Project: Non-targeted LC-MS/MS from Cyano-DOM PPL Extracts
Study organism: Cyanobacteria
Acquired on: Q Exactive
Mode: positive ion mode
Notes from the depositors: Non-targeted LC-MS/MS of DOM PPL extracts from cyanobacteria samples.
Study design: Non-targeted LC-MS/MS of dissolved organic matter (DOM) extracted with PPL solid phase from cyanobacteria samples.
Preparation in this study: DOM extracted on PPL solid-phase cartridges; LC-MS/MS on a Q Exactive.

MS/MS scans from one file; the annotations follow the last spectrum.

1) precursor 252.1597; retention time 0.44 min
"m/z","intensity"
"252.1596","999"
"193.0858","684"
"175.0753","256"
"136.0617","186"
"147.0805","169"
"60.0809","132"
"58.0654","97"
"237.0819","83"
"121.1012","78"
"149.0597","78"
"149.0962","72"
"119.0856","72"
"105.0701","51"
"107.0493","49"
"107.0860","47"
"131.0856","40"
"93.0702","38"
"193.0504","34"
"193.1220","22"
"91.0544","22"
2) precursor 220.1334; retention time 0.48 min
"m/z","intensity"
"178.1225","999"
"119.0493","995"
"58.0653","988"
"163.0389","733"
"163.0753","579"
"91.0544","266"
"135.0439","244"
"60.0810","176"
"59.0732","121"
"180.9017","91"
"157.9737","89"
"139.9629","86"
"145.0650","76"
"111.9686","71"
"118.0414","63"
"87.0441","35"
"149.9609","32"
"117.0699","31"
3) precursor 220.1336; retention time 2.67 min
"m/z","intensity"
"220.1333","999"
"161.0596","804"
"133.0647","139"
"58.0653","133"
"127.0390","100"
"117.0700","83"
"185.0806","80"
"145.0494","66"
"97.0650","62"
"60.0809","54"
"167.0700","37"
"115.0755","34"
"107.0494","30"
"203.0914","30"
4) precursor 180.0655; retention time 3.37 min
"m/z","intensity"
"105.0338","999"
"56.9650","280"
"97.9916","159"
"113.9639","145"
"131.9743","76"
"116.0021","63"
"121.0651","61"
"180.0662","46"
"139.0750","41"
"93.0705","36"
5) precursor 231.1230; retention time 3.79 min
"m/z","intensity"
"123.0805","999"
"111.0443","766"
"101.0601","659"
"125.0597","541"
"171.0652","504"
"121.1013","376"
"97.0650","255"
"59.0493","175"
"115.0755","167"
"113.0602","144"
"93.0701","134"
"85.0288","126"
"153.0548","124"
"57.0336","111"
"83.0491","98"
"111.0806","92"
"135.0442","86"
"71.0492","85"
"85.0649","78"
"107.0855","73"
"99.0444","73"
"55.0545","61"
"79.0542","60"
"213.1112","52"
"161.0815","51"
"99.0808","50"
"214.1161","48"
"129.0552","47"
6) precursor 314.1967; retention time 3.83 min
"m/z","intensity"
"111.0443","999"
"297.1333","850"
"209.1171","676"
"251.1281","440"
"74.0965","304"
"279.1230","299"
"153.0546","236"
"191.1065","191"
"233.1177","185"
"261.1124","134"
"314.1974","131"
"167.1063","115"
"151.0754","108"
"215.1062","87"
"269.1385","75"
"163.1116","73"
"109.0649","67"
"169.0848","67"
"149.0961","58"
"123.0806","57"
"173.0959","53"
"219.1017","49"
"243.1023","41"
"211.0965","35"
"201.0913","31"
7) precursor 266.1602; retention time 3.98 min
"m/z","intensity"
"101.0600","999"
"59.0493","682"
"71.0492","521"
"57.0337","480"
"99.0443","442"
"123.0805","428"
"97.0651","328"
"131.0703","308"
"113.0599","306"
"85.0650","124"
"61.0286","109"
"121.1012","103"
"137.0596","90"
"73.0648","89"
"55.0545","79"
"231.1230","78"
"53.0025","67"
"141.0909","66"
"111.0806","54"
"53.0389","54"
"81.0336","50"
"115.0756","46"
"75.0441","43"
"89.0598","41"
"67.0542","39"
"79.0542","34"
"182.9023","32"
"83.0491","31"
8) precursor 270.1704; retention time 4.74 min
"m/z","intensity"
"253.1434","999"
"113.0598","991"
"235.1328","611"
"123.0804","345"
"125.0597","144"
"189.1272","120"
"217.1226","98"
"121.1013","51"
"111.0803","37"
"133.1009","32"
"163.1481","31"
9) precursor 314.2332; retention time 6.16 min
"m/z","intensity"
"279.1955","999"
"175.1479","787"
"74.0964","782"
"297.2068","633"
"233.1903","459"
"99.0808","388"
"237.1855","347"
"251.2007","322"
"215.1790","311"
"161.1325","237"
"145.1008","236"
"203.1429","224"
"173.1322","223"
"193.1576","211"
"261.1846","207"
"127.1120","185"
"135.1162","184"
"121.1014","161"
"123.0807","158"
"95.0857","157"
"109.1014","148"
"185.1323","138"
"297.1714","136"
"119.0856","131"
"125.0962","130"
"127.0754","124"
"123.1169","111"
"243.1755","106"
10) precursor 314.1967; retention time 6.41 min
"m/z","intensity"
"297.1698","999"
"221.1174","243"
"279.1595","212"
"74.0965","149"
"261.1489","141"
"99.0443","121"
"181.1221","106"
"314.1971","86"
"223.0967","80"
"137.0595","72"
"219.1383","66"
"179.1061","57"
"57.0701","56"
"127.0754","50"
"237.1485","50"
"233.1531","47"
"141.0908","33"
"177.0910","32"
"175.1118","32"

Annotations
1 (252.1597): The ion is C14H22NO3+.
Peaks: 58.0654 C3H8N+ (C11H14O3 lost); 60.0809 C3H10N+ (C11H12O3 lost); 93.0702 C7H9+ (C7H13NO3 lost); 105.0701 C8H9+ (C6H13NO3 lost); 107.0493 C7H7O+ (C7H15NO2 lost); 107.0860 C8H11+ (C6H11NO3 lost); 119.0856 C9H11+ (C5H11NO3 lost); 121.1012 C9H13+ (C5H9NO3 lost); 131.0856 C10H11+ (C4H11NO3 lost); 147.0805 C10H11O+ (C4H11NO2 lost); 149.0597 C9H9O2+ (C5H13NO lost); 149.0962 C10H13O+ (C4H9NO2 lost); 175.0753 C11H11O2+ (C3H11NO lost); 193.0858 C11H13O3+ (C3H9N lost); 252.1596 C14H22NO3+ (precursor)
2 (220.1334): The ion is C13H18NO2+.
Peaks: 58.0653 C3H8N+ (C10H10O2 lost); 60.0810 C3H10N+ (C10H8O2 lost); 91.0544 C7H7+ (C6H11NO2 lost); 119.0493 C8H7O+ (C5H11NO lost); 135.0439 C8H7O2+ (C5H11N lost); 145.0650 C10H9O+ (C3H9NO lost); 163.0753 C10H11O2+ (C3H7N lost); 178.1225 C11H16NO+ (C2H2O lost)
3 (220.1336): The ion is C13H18NO2+.
Peaks: 58.0653 C3H8N+ (C10H10O2 lost); 60.0809 C3H10N+ (C10H8O2 lost); 97.0650 C6H9O+ (C7H9NO lost); 115.0755 C6H11O2+ (C7H7N lost); 117.0700 C9H9+ (C4H9NO2 lost); 133.0647 C9H9O+ (C4H9NO lost); 161.0596 C10H9O2+ (C3H9N lost); 220.1333 C13H18NO2+ (precursor)
4 (180.0655): The ion is C9H10NO3+. Likely class: Benzene and substituted derivatives.
Peaks: 105.0338 C7H5O+ (C2H5NO2 lost); 121.0651 C8H9O+ (CHNO2 lost); 180.0662 C9H10NO3+ (precursor)
5 (231.1230): Ion formula probably C11H19O5+.
Peaks: 55.0545 C4H7+ (C7H12O5 lost); 57.0336 C3H5O+ (C8H14O4 lost); 59.0493 C3H7O+ (C8H12O4 lost); 71.0492 C4H7O+ (C7H12O4 lost); 79.0542 C6H7+ (C5H12O5 lost); 83.0491 C5H7O+ (C6H12O4 lost); 85.0288 C4H5O2+ (C7H14O3 lost); 85.0649 C5H9O+ (C6H10O4 lost); 93.0701 C7H9+ (C4H10O5 lost); 97.0650 C6H9O+ (C5H10O4 lost); 99.0444 C5H7O2+ (C6H12O3 lost); 99.0808 C6H11O+ (C5H8O4 lost); 101.0601 C5H9O2+ (C6H10O3 lost); 107.0855 C8H11+ (C3H8O5 lost); 111.0443 C6H7O2+ (C5H12O3 lost); 111.0806 C7H11O+ (C4H8O4 lost); 113.0602 C6H9O2+ (C5H10O3 lost); 115.0755 C6H11O2+ (C5H8O3 lost); 121.1013 C9H13+ (C2H6O5 lost); 123.0805 C8H11O+ (C3H8O4 lost); 125.0597 C7H9O2+ (C4H10O3 lost); 129.0552 C6H9O3+ (C5H10O2 lost); 135.0442 C8H7O2+ (C3H12O3 lost); 153.0548 C8H9O3+ (C3H10O2 lost); 161.0815 C7H13O4+ (C4H6O lost); 171.0652 C8H11O4+ (C3H8O lost); 213.1112 C11H17O4+ (H2O lost)
6 (314.1967): The ion is C16H28NO5+.
Peaks: 109.0649 C7H9O+; 111.0443 C6H7O2+; 123.0806 C8H11O+ (C8H17NO4 lost); 149.0961 C10H13O+ (C6H15NO4 lost); 151.0754 C9H11O2+ (C7H17NO3 lost); 153.0546 C8H9O3+ (C8H19NO2 lost); 163.1116 C11H15O+ (C5H13NO4 lost); 167.1063 C10H15O2+ (C6H13NO3 lost); 169.0848 C9H13O3+ (C7H15NO2 lost); 209.1171 C12H17O3+ (C4H11NO2 lost); 215.1062 C14H15O2+ (C2H13NO3 lost); 219.1017 C13H15O3+ (C3H13NO2 lost); 233.1177 C14H17O3+ (C2H11NO2 lost); 251.1281 C14H19O4+ (C2H9NO lost); 269.1385 C14H21O5+ (C2H7N lost); 314.1974 C16H28NO5+ (precursor)
7 (266.1602): Likely formula C11H20O6 ([M+NH4]+, ion C11H24NO6+).
Peaks: 53.0025 C3HO+; 53.0389 C4H5+; 55.0545 C4H7+; 57.0337 C3H5O+; 59.0493 C3H7O+; 61.0286 C2H5O2+; 71.0492 C4H7O+ (C7H17NO5 lost); 73.0648 C4H9O+ (C7H15NO5 lost); 75.0441 C3H7O2+ (C8H17NO4 lost); 81.0336 C5H5O+ (C6H19NO5 lost); 85.0650 C5H9O+ (C6H15NO5 lost); 89.0598 C4H9O2+ (C7H15NO4 lost); 97.0651 C6H9O+ (C5H15NO5 lost); 99.0443 C5H7O2+ (C6H17NO4 lost); 101.0600 C5H9O2+ (C6H15NO4 lost); 111.0806 C7H11O+ (C4H13NO5 lost); 113.0599 C6H9O2+ (C5H15NO4 lost); 115.0756 C6H11O2+ (C5H13NO4 lost); 121.1012 C9H13+ (C2H11NO6 lost); 123.0805 C8H11O+ (C3H13NO5 lost); 131.0703 C6H11O3+ (C5H13NO3 lost); 137.0596 C8H9O2+ (C3H15NO4 lost); 141.0909 C8H13O2+ (C3H11NO4 lost); 231.1230 C11H19O5+ (H2O + NH3 lost)
8 (270.1704): The ion is C14H24NO4+.
Peaks: 113.0598 C6H9O2+ (C8H15NO2 lost); 121.1013 C9H13+ (C5H11NO4 lost); 123.0804 C8H11O+ (C6H13NO3 lost); 125.0597 C7H9O2+ (C7H15NO2 lost); 189.1272 C13H17O+ (CH7NO3 lost); 217.1226 C14H17O2+ (2 H2O + NH3 lost); 235.1328 C14H19O3+ (H2O + NH3 lost); 253.1434 C14H21O4+ (NH3 lost)
9 (314.2332): The ion is C17H32NO4+.
Peaks: 95.0857 C7H11+; 99.0808 C6H11O+; 109.1014 C8H13+; 119.0856 C9H11+ (C8H21NO4 lost); 121.1014 C9H13+ (C8H19NO4 lost); 123.0807 C8H11O+ (C9H21NO3 lost); 123.1169 C9H15+ (C8H17NO4 lost); 125.0962 C8H13O+ (C9H19NO3 lost); 127.0754 C7H11O2+ (C10H21NO2 lost); 127.1120 C8H15O+ (C9H17NO3 lost); 135.1162 C10H15+ (C7H17NO4 lost); 145.1008 C11H13+ (C6H19NO4 lost); 161.1325 C12H17+ (C5H15NO4 lost); 185.1323 C14H17+ (C3H15NO4 lost); 193.1576 C13H21O+ (C4H11NO3 lost); 203.1429 C14H19O+ (C3H13NO3 lost); 215.1790 C16H23+ (CH9NO4 lost); 233.1903 C16H25O+ (CH7NO3 lost); 237.1855 C15H25O2+ (C2H7NO2 lost); 243.1755 C17H23O+ (H9NO3 lost); 251.2007 C16H27O2+ (CH5NO2 lost); 261.1846 C17H25O2+ (2 H2O + NH3 lost); 279.1955 C17H27O3+ (H2O + NH3 lost); 297.2068 C17H29O4+ (NH3 lost)
10 (314.1967): Likely formula C16H24O5 ([M+NH4]+, ion C16H28NO5+).
Ranked candidates for C16H24O5 [M+NH4]+: CC1CCC2C(C)C(=O)OC3OC4(C)CCC1C32COO4, p=0.10; CCC1CC2CC(=O)OC3OC4(C)CCC(C1C)C23OO4, p=0.06; CC1CC2C(C)C(=O)OC3OC4(C)CCC(C1C)C32OO4, p=0.04; other, p=0.80
Peaks: 57.0701 C4H9+; 99.0443 C5H7O2+; 127.0754 C7H11O2+ (C9H17NO3 lost); 137.0595 C8H9O2+ (C8H19NO3 lost); 179.1061 C11H15O2+ (C5H13NO3 lost); 181.1221 C11H17O2+ (C5H11NO3 lost); 219.1383 C14H19O2+ (C2H9NO3 lost); 221.1174 C13H17O3+ (C3H11NO2 lost); 233.1531 C15H21O2+ (CH7NO3 lost); 237.1485 C14H21O3+ (C2H7NO2 lost); 261.1489 C16H21O3+ (2 H2O + NH3 lost); 279.1595 C16H23O4+ (H2O + NH3 lost); 297.1698 C16H25O5+ (NH3 lost); 314.1971 C16H28NO5+ (precursor)
